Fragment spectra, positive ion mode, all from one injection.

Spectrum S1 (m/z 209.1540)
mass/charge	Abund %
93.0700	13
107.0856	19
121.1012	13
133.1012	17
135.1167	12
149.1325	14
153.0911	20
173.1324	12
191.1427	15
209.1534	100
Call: Ion formula C13H21O2+; adduct and structure open. It comes off at 8.8 min.
Assigned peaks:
- 93.0700 = C7H9+
- 107.0856 = C8H11+
- 121.1012 = C9H13+
- 133.1012 = C10H13+
- 135.1167 = C10H15+
- 149.1325 = C11H17+
- 153.0911 = C9H13O2+
- 173.1324 = C13H17+
- 191.1427 = C13H19O+
- 209.1534 = precursor

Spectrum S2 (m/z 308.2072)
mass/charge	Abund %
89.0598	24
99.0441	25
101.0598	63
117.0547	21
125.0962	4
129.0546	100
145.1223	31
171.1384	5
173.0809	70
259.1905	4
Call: Likely formula C14H26O6 ([M+NH4]+, ion C14H30NO6+). It comes off at 8.8 min.
Candidates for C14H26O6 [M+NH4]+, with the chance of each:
- CCCCOCCOCCOC(=O)CCCC(=O)OC (in silico), p=0.14
- 6-[2-(2-butoxyethoxy)ethoxy]-6-oxohexanoic acid, CCCCOCCOCCOC(=O)CCCCC(=O)O, p=0.05
- none of these, p=0.81
Assigned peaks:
- 89.0598 = C4H9O2+
- 99.0441 = C5H7O2+
- 101.0598 = C5H9O2+
- 117.0547 = C5H9O3+
- 129.0546 = C6H9O3+
- 145.1223 = C8H17O2+
- 171.1384 = C10H19O2+

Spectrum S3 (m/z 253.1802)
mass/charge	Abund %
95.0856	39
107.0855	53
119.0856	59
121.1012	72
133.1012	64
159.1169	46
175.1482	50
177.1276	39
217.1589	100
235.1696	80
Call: Likely formula C15H24O3 ([M+H]+, ion C15H25O3+). It comes off at 8.8 min.
Assigned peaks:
- 95.0856 = C7H11+
- 107.0855 = C8H11+
- 119.0856 = C9H11+
- 121.1012 = C9H13+
- 133.1012 = C10H13+
- 159.1169 = C12H15+
- 175.1482 = C13H19+
- 177.1276 = C12H17O+
- 217.1589 = C15H21O+
- 235.1696 = C15H23O2+

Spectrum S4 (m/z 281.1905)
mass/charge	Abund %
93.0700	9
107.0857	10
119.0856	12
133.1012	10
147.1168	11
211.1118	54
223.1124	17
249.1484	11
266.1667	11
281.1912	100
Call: Ion formula C20H25O+; adduct and structure open. It comes off at 8.9 min.
Assigned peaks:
- 93.0700 = C7H9+
- 107.0857 = C8H11+
- 119.0856 = C9H11+
- 133.1012 = C10H13+
- 147.1168 = C11H15+
- 211.1118 = C15H15O+
- 223.1124 = C16H15O+
- 266.1667 = C19H22O+•
- 281.1912 = precursor

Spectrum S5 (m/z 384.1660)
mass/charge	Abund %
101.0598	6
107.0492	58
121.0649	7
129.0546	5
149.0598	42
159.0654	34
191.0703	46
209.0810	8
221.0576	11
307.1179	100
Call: Likely formula C18H22O8 ([M+NH4]+, ion C18H26NO8+). It comes off at 8.9 min.
Assigned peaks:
- 101.0598 = C5H9O2+
- 107.0492 = C7H7O+
- 121.0649 = C8H9O+
- 129.0546 = C6H9O3+
- 149.0598 = C9H9O2+
- 159.0654 = C7H11O4+
- 191.0703 = C11H11O3+
- 209.0810 = C11H13O4+
- 307.1179 = C16H19O6+

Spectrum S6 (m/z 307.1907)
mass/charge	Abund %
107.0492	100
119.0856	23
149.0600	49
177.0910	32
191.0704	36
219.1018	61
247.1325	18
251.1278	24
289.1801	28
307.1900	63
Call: Ion formula C18H27O4+; adduct and structure open. It comes off at 8.9 min.
Assigned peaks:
- 107.0492 = C7H7O+
- 119.0856 = C9H11+
- 149.0600 = C9H9O2+
- 177.0910 = C11H13O2+
- 191.0704 = C11H11O3+
- 219.1018 = C13H15O3+
- 247.1325 = C15H19O3+
- 251.1278 = C14H19O4+
- 289.1801 = C18H25O3+
- 307.1900 = precursor

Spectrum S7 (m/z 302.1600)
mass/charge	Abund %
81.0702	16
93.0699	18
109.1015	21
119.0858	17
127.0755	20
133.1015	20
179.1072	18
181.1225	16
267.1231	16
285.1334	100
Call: Ion formula C14H24NO6+; adduct and structure open. It comes off at 8.9 min.
Assigned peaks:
- 81.0702 = C6H9+
- 93.0699 = C7H9+
- 109.1015 = C8H13+
- 119.0858 = C9H11+
- 127.0755 = C7H11O2+
- 133.1015 = C10H13+
- 179.1072 = C11H15O2+
- 181.1225 = C11H17O2+
- 267.1231 = C14H19O5+
- 285.1334 = C14H21O6+

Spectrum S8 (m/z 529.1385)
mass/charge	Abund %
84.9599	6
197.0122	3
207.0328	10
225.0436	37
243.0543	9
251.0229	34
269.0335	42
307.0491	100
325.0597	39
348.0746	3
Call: No confident match or formula. It comes off at 9.0 min.

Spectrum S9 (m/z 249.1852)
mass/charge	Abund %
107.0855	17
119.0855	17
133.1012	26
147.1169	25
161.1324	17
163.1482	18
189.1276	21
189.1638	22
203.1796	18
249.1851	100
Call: Ion formula C16H25O2+; adduct and structure open. It comes off at 9.0 min.
Assigned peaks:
- 107.0855 = C8H11+
- 119.0855 = C9H11+
- 133.1012 = C10H13+
- 147.1169 = C11H15+
- 161.1324 = C12H17+
- 163.1482 = C12H19+
- 189.1276 = C13H17O+
- 189.1638 = C14H21+
- 203.1796 = C15H23+
- 249.1851 = precursor

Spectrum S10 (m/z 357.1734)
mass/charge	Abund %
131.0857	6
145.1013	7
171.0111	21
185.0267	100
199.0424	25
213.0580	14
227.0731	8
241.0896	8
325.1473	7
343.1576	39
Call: Likely formula C18H28O5S ([M+H]+, ion C18H29O5S+). It comes off at 9.0 min.
Assigned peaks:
- 131.0857 = C10H11+
- 145.1013 = C11H13+
- 171.0111 = C7H7O3S+
- 185.0267 = C8H9O3S+
- 199.0424 = C9H11O3S+
- 213.0580 = C10H13O3S+
- 227.0731 = C11H15O3S+
- 241.0896 = C12H17O3S+
- 325.1473 = C17H25O4S+
- 343.1576 = C17H27O5S+

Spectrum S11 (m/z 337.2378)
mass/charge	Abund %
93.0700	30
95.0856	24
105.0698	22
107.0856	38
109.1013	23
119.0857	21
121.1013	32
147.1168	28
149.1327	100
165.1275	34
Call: Ion formula C20H33O4+; adduct and structure open. It comes off at 9.0 min.
Assigned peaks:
- 93.0700 = C7H9+
- 95.0856 = C7H11+
- 105.0698 = C8H9+
- 107.0856 = C8H11+
- 109.1013 = C8H13+
- 119.0857 = C9H11+
- 121.1013 = C9H13+
- 147.1168 = C11H15+
- 149.1327 = C11H17+
- 165.1275 = C11H17O+

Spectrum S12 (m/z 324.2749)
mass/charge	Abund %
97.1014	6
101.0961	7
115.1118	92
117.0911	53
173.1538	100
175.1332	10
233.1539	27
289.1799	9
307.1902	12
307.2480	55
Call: Likely formula C16H34O5 ([M+NH4]+, ion C16H38NO5+). Class: Organooxygen compounds. It comes off at 9.0 min.
Candidates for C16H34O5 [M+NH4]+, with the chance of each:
- CCCCOCC(C)OCC(C)OCC(C)OCC(C)O, p=0.45
- 3-[3-[3-(3-butoxypropoxy)propoxy]propoxy]propan-1-ol, CCCCOCCCOCCCOCCCOCCCO, p=0.16
- 2-[2-[2-(2-butoxypropoxy)propoxy]propoxy]propan-1-ol, CCCCOC(C)COC(C)COC(C)COC(C)CO, p=0.04
- none of these, p=0.35
Assigned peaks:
- 97.1014 = C7H13+
- 101.0961 = C6H13O+
- 115.1118 = C7H15O+
- 117.0911 = C6H13O2+
- 173.1538 = C10H21O2+
- 175.1332 = C9H19O3+
- 307.2480 = C16H35O5+

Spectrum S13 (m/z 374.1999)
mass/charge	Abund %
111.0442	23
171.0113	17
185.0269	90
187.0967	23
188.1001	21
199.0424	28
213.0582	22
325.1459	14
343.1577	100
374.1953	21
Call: Likely formula C18H28O5S ([M+NH4]+, ion C18H32NO5S+). It comes off at 9.0 min.
Assigned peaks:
- 111.0442 = C6H7O2+
- 171.0113 = C7H7O3S+
- 185.0269 = C8H9O3S+
- 187.0967 = C9H15O4+
- 199.0424 = C9H11O3S+
- 213.0582 = C10H13O3S+
- 343.1577 = C17H27O5S+
- 374.1953 = precursor

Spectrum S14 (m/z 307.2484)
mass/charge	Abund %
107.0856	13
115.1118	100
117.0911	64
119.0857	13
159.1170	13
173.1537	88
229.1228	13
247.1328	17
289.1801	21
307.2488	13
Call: Likely formula C16H34O5 ([M+H]+, ion C16H35O5+). It comes off at 9.0 min.
Candidates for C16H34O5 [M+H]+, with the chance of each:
- CCCCOCC(C)OCC(C)OCC(C)OCC(C)O, p=0.09
- 2-[2-[2-(2-butoxypropoxy)propoxy]propoxy]propan-1-ol, CCCCOC(C)COC(C)COC(C)COC(C)CO, p=0.04
- none of these, p=0.87
Assigned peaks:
- 107.0856 = C8H11+
- 115.1118 = C7H15O+
- 117.0911 = C6H13O2+
- 119.0857 = C9H11+
- 159.1170 = C12H15+
- 173.1537 = C10H21O2+
- 307.2488 = precursor

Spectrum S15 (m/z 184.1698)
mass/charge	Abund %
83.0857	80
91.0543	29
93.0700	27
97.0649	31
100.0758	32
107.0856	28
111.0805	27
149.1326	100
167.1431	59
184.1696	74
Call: Ion formula C11H22NO+; adduct and structure open. It comes off at 9.1 min.
Candidates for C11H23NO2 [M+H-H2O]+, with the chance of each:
- 3-hydroxyundecanamide, CCCCCCCCC(O)CC(N)=O, p=0.18
- none of these, p=0.82
Assigned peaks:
- 83.0857 = C6H11+
- 91.0543 = C7H7+
- 93.0700 = C7H9+
- 97.0649 = C6H9O+
- 100.0758 = C5H10NO+
- 107.0856 = C8H11+
- 111.0805 = C7H11O+
- 149.1326 = C11H17+
- 167.1431 = C11H19O+
- 184.1696 = precursor

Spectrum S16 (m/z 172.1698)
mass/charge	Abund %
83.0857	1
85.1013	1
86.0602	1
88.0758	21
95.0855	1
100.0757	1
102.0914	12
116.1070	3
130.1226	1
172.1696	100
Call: Likely formula C10H21NO ([M+H]+, ion C10H22NO+). It comes off at 9.1 min.
Candidates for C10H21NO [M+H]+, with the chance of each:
- Decanamide, CCCCCCCCCC(N)=O, p=0.20
- none of these, p=0.80
Assigned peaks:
- 85.1013 = C6H13+
- 88.0758 = C4H10NO+
- 100.0757 = C5H10NO+
- 102.0914 = C5H12NO+
- 116.1070 = C6H14NO+
- 172.1696 = precursor

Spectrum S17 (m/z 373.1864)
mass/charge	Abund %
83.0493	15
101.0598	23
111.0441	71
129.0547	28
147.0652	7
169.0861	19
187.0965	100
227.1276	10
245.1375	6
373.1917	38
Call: Ion formula C18H29O8+; adduct and structure open. It comes off at 9.1 min.
Assigned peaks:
- 83.0493 = C5H7O+
- 101.0598 = C5H9O2+
- 111.0441 = C6H7O2+
- 129.0547 = C6H9O3+
- 147.0652 = C6H11O4+
- 169.0861 = C9H13O3+
- 187.0965 = C9H15O4+
- 227.1276 = C12H19O4+
- 245.1375 = C12H21O5+

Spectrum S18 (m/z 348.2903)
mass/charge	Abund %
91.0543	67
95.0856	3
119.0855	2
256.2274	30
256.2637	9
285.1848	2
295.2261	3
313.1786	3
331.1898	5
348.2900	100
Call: Likely formula C22H38NO2 ([M]+, ion C22H38NO2+). It comes off at 9.1 min.
Candidates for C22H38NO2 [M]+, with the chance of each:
- C[N+](C)(CCCCCCCCCCCCC(=O)O)Cc1ccccc1 (in silico), p=0.19
- none of these, p=0.81
Assigned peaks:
- 91.0543 = C7H7+
- 95.0856 = C7H11+
- 256.2274 = C15H30NO2+
- 256.2637 = C16H34NO+
- 348.2900 = precursor

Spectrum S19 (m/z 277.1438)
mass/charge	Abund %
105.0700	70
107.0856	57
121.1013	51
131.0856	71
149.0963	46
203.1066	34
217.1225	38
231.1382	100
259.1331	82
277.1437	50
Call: Ion formula C16H21O4+; adduct and structure open. It comes off at 9.1 min.
Assigned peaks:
- 105.0700 = C8H9+
- 107.0856 = C8H11+
- 121.1013 = C9H13+
- 131.0856 = C10H11+
- 149.0963 = C10H13O+
- 203.1066 = C13H15O2+
- 217.1225 = C14H17O2+
- 231.1382 = C15H19O2+
- 259.1331 = C16H19O3+
- 277.1437 = precursor

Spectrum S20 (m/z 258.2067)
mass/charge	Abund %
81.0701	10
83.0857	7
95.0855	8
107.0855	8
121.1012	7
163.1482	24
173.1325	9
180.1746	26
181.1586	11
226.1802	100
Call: Ion formula C14H28NO3+; adduct and structure open. Class: Fatty Acyls. It comes off at 9.1 min.
Assigned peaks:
- 81.0701 = C6H9+
- 83.0857 = C6H11+
- 95.0855 = C7H11+
- 107.0855 = C8H11+
- 121.1012 = C9H13+
- 163.1482 = C12H19+
- 173.1325 = C13H17+
- 180.1746 = C12H22N+
- 181.1586 = C12H21O+
- 226.1802 = C13H24NO2+

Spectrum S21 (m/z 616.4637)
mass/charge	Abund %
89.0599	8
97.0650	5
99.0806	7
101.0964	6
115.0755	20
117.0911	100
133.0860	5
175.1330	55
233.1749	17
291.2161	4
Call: [M+NH4]+ of C30H62O11: PPG (10), CC(O)COC(C)COC(C)COC(C)COC(C)COC(C)COC(C)COC(C)COC(C)COC(C)CO, or an isomer much like it. Class: Organooxygen compounds. It comes off at 9.2 min.
Candidates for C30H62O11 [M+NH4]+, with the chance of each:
- PPG (10), CC(O)COC(C)COC(C)COC(C)COC(C)COC(C)COC(C)COC(C)COC(C)COC(C)CO, p=0.47
- CC(O)COC(C)COC(C)COC(C)COC(C)COCC(C)OCC(C)OCC(C)OCC(C)OCC(C)O, p=0.10
- none of these, p=0.43
Assigned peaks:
- 89.0599 = C4H9O2+
- 97.0650 = C6H9O+
- 99.0806 = C6H11O+
- 101.0964 = C6H13O+
- 115.0755 = C6H11O2+
- 117.0911 = C6H13O2+
- 133.0860 = C6H13O3+
- 175.1330 = C9H19O3+
- 233.1749 = C12H25O4+
- 291.2161 = C15H31O5+

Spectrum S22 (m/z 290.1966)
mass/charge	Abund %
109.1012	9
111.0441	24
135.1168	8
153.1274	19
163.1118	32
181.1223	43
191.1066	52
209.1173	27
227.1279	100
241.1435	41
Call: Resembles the [M+NH4]+ spectrum of 4-Oxododecanedioic acid (O=C(O)CCCCCCCC(=O)CCC(=O)O, m/z 262.1649); the precursor differs by +C2H4. (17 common, 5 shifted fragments) Likely C14H24O5, observed as [M+NH4]+. The scaffold is a hypothesis. It comes off at 9.2 min.
Assigned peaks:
- 109.1012 = C8H13+
- 111.0441 = C6H7O2+
- 135.1168 = C10H15+
- 153.1274 = C10H17O+
- 163.1118 = C11H15O+
- 181.1223 = C11H17O2+
- 191.1066 = C12H15O2+
- 209.1173 = C12H17O3+
- 227.1279 = C12H19O4+

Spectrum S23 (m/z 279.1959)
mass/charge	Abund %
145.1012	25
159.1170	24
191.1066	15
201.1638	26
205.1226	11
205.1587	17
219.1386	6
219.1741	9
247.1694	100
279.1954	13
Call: Ion formula C17H27O3+; adduct and structure open. It comes off at 9.2 min.
Assigned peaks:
- 145.1012 = C11H13+
- 159.1170 = C12H15+
- 191.1066 = C12H15O2+
- 201.1638 = C15H21+
- 205.1226 = C13H17O2+
- 205.1587 = C14H21O+
- 219.1386 = C14H19O2+
- 219.1741 = C15H23O+
- 247.1694 = C16H23O2+
- 279.1954 = precursor

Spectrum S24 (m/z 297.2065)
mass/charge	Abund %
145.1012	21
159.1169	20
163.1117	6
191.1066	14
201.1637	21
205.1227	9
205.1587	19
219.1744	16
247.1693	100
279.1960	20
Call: Ion formula C17H29O4+; adduct and structure open. It comes off at 9.2 min.
Assigned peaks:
- 145.1012 = C11H13+
- 159.1169 = C12H15+
- 163.1117 = C11H15O+
- 201.1637 = C15H21+
- 205.1587 = C14H21O+
- 219.1744 = C15H23O+
- 247.1693 = C16H23O2+
- 279.1960 = C17H27O3+

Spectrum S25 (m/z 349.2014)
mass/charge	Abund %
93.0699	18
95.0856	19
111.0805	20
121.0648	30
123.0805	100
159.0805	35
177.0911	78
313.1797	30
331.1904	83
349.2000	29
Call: Likely formula C20H28O5 ([M+H]+, ion C20H29O5+). It comes off at 9.2 min.
Assigned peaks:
- 93.0699 = C7H9+
- 95.0856 = C7H11+
- 111.0805 = C7H11O+
- 121.0648 = C8H9O+
- 123.0805 = C8H11O+
- 159.0805 = C11H11O+
- 177.0911 = C11H13O2+
- 313.1797 = C20H25O3+
- 331.1904 = C20H27O4+
- 349.2000 = precursor

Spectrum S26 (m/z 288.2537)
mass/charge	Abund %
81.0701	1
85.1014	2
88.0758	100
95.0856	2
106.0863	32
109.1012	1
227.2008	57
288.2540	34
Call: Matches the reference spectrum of Lauryl diethanolamide. Formula C16H33NO3, ion [M+H]+, structure CCCCCCCCCCCC(=O)N(CCO)CCO. Branching and double-bond position are not determined by this spectrum. Class: Fatty Acyls. It comes off at 9.2 min.
Assigned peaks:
- 81.0701 = C6H9+
- 85.1014 = C6H13+
- 88.0758 = C4H10NO+
- 95.0856 = C7H11+
- 106.0863 = C4H12NO2+
- 109.1012 = C8H13+
- 227.2008 = C14H27O2+
- 288.2540 = precursor

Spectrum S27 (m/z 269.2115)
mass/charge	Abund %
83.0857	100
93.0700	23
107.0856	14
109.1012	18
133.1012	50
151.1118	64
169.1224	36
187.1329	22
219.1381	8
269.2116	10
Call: Ion formula C16H29O3+; adduct and structure open. It comes off at 9.2 min.
Assigned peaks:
- 83.0857 = C6H11+
- 93.0700 = C7H9+
- 107.0856 = C8H11+
- 109.1012 = C8H13+
- 133.1012 = C10H13+
- 151.1118 = C10H15O+
- 169.1224 = C10H17O2+
- 187.1329 = C10H19O3+
- 269.2116 = precursor

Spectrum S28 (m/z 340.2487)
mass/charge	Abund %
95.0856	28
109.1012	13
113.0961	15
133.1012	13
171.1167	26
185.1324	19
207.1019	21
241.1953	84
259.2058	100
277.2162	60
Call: Likely formula C19H30O4 ([M+NH4]+, ion C19H34NO4+). It comes off at 9.2 min.
Assigned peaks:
- 95.0856 = C7H11+
- 109.1012 = C8H13+
- 113.0961 = C7H13O+
- 133.1012 = C10H13+
- 171.1167 = C13H15+
- 185.1324 = C14H17+
- 241.1953 = C18H25+
- 259.2058 = C18H27O+
- 277.2162 = C18H29O2+

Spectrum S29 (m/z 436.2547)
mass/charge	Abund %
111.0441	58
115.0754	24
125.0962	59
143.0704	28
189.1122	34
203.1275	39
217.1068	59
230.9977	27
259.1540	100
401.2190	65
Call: Likely formula C20H34O9 ([M+NH4]+, ion C20H38NO9+). It comes off at 9.2 min.
Assigned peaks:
- 111.0441 = C6H7O2+
- 115.0754 = C6H11O2+
- 125.0962 = C8H13O+
- 143.0704 = C7H11O3+
- 189.1122 = C9H17O4+
- 203.1275 = C10H19O4+
- 217.1068 = C10H17O5+
- 259.1540 = C13H23O5+

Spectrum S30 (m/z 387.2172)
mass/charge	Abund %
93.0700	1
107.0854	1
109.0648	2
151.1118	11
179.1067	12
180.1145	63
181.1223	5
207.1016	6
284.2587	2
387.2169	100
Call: Ion formula C23H31O5+; adduct and structure open. Class: Pyrans. It comes off at 9.2 min.
Assigned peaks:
- 151.1118 = C10H15O+
- 179.1067 = C11H15O2+
- 180.1145 = C11H16O2+•
- 181.1223 = C11H17O2+
- 207.1016 = C12H15O3+
- 387.2169 = precursor

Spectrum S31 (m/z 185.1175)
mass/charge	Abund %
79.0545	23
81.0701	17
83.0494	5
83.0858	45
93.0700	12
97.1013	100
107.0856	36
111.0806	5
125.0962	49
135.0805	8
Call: Ion formula C10H17O3+; adduct and structure open. It comes off at 9.3 min.
Assigned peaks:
- 79.0545 = C6H7+
- 81.0701 = C6H9+
- 83.0494 = C5H7O+
- 83.0858 = C6H11+
- 93.0700 = C7H9+
- 97.1013 = C7H13+
- 107.0856 = C8H11+
- 111.0806 = C7H11O+
- 125.0962 = C8H13O+
- 135.0805 = C9H11O+

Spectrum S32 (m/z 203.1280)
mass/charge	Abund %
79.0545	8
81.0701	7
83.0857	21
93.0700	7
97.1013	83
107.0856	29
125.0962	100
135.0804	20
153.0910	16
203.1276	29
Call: Ion formula C10H19O4+; adduct and structure open. May be an in-source fragment. It comes off at 9.3 min.
Assigned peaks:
- 79.0545 = C6H7+
- 81.0701 = C6H9+
- 83.0857 = C6H11+
- 93.0700 = C7H9+
- 97.1013 = C7H13+
- 107.0856 = C8H11+
- 125.0962 = C8H13O+
- 135.0804 = C9H11O+
- 153.0910 = C9H13O2+
- 203.1276 = precursor

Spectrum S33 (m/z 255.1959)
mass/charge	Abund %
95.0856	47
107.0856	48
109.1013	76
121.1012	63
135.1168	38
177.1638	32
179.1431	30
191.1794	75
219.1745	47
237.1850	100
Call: Ion formula C15H27O3+; adduct and structure open. It comes off at 9.3 min.
Assigned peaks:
- 95.0856 = C7H11+
- 107.0856 = C8H11+
- 109.1013 = C8H13+
- 121.1012 = C9H13+
- 135.1168 = C10H15+
- 177.1638 = C13H21+
- 179.1431 = C12H19O+
- 191.1794 = C14H23+
- 219.1745 = C15H23O+
- 237.1850 = C15H25O2+

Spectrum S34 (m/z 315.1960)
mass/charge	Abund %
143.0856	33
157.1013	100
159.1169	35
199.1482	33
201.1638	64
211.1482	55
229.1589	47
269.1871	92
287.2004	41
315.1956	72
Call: Ion formula C20H27O3+; adduct and structure open. It comes off at 9.3 min.
Assigned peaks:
- 143.0856 = C11H11+
- 157.1013 = C12H13+
- 159.1169 = C12H15+
- 199.1482 = C15H19+
- 201.1638 = C15H21+
- 211.1482 = C16H19+
- 229.1589 = C16H21O+
- 287.2004 = C19H27O2+
- 315.1956 = precursor

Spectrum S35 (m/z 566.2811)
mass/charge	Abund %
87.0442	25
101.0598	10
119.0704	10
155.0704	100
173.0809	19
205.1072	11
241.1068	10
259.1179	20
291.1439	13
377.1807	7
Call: Likely formula C25H40O13 ([M+NH4]+, ion C25H44NO13+). Class: Carboxylic acids and derivatives. It comes off at 9.3 min.
Candidates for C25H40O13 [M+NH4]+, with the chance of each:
- COC(=O)CC(C)OC(=O)CC(C)OC(=O)CC(C)OC(=O)CC(C)OC(=O)CC(C)OC(=O)CC(C)O (in silico), p=0.16
- none of these, p=0.84
Assigned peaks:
- 87.0442 = C4H7O2+
- 101.0598 = C5H9O2+
- 119.0704 = C5H11O3+
- 155.0704 = C8H11O3+
- 173.0809 = C8H13O4+
- 205.1072 = C9H17O5+
- 241.1068 = C12H17O5+
- 259.1179 = C12H19O6+
- 291.1439 = C13H23O7+
- 377.1807 = C17H29O9+

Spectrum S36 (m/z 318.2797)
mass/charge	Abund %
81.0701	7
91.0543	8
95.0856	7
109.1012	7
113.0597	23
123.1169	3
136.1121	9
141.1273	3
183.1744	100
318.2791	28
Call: Tentative composition C21H36NO+. It comes off at 9.3 min.
Assigned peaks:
- 81.0701 = C6H9+
- 91.0543 = C7H7+
- 95.0856 = C7H11+
- 109.1012 = C8H13+
- 136.1121 = C9H14N+
- 183.1744 = C12H23O+
- 318.2791 = precursor

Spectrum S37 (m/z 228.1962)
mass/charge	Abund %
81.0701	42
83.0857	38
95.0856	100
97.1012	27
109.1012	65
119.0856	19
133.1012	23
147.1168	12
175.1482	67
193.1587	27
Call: Ion formula C13H26NO2+; adduct and structure open. Class: Fatty Acyls. It comes off at 9.4 min.
Assigned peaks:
- 81.0701 = C6H9+
- 83.0857 = C6H11+
- 95.0856 = C7H11+
- 97.1012 = C7H13+
- 109.1012 = C8H13+
- 119.0856 = C9H11+
- 133.1012 = C10H13+
- 147.1168 = C11H15+
- 175.1482 = C13H19+
- 193.1587 = C13H21O+

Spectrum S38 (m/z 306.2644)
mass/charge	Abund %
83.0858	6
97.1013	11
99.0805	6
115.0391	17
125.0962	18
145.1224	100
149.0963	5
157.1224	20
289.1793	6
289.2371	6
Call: Tentative composition C16H36NO4+. It comes off at 9.4 min.
Assigned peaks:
- 83.0858 = C6H11+
- 97.1013 = C7H13+
- 99.0805 = C6H11O+
- 115.0391 = C5H7O3+
- 125.0962 = C8H13O+
- 145.1224 = C8H17O2+
- 149.0963 = C10H13O+
- 157.1224 = C9H17O2+
- 289.2371 = C16H33O4+

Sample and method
Source given for the study: environmental samples
MS platform: Q Exactive
Preparation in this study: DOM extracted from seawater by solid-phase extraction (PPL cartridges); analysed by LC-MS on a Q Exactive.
Setting: coral reef
Material: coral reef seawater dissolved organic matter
Extract: solid-phase extraction (PPL)
Method: Q Exactive LC-MS
Dataset: DOM - Curacao Coral Reef
Tags: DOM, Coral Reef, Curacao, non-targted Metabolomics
